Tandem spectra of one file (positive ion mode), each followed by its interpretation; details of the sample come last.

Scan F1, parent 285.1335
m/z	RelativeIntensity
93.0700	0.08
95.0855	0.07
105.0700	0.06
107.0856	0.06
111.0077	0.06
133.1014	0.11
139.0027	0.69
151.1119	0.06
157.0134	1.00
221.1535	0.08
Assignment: Composition C14H21O6+; not identified further. Confidence 0.99. Eluted at 7.1 min.
Peak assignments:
  93.0700 C7H9+ (loss of C7H12O6)
  95.0855 C7H11+ (loss of C7H10O6)
  105.0700 C8H9+ (loss of C6H12O6)
  107.0856 C8H11+ (loss of C6H10O6)
  111.0077 C5H3O3+ (loss of C9H18O3)
  133.1014 C10H13+ (loss of C4H8O6)
  151.1119 C10H15O+ (loss of C4H6O5)
  157.0134 C6H5O5+ (loss of C8H16O)

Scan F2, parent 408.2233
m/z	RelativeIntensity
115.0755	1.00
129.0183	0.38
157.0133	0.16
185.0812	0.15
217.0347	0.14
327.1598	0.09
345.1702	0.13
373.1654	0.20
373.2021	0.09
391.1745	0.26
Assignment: C18H34NO9+; most likely C18H30O9 as [M+NH4]+. No structure assigned. Confidence 0.95. Eluted at 7.1 min.
Peak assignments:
  115.0755 C6H11O2+
  129.0183 C5H5O4+
  157.0133 C6H5O5+
  185.0812 C9H13O4+
  217.0347 C8H9O7+ (loss of C10H25NO2)

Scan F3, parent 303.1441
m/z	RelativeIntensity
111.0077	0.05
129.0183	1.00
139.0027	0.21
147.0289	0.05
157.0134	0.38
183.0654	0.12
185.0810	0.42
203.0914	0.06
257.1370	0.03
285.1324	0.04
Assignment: Composition C14H23O7+; not identified further. Confidence 1.00. Eluted at 7.1 min.
Peak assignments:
  111.0077 C5H3O3+ (loss of C9H20O4)
  129.0183 C5H5O4+ (loss of C9H18O3)
  147.0289 C5H7O5+ (loss of C9H16O2)
  157.0134 C6H5O5+ (loss of C8H18O2)
  183.0654 C9H11O4+ (loss of C5H12O3)
  185.0810 C9H13O4+ (loss of C5H10O3)
  203.0914 C9H15O5+ (loss of C5H8O2)

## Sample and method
Source given for the study: environmental samples
MS platform: Q Exactive
Study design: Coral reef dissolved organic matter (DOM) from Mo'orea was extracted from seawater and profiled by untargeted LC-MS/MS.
Method: Q Exactive LC-MS/MS, PPL extract
Setting: coral reef, Mo'orea
Material: seawater DOM (PPL extract)
Study: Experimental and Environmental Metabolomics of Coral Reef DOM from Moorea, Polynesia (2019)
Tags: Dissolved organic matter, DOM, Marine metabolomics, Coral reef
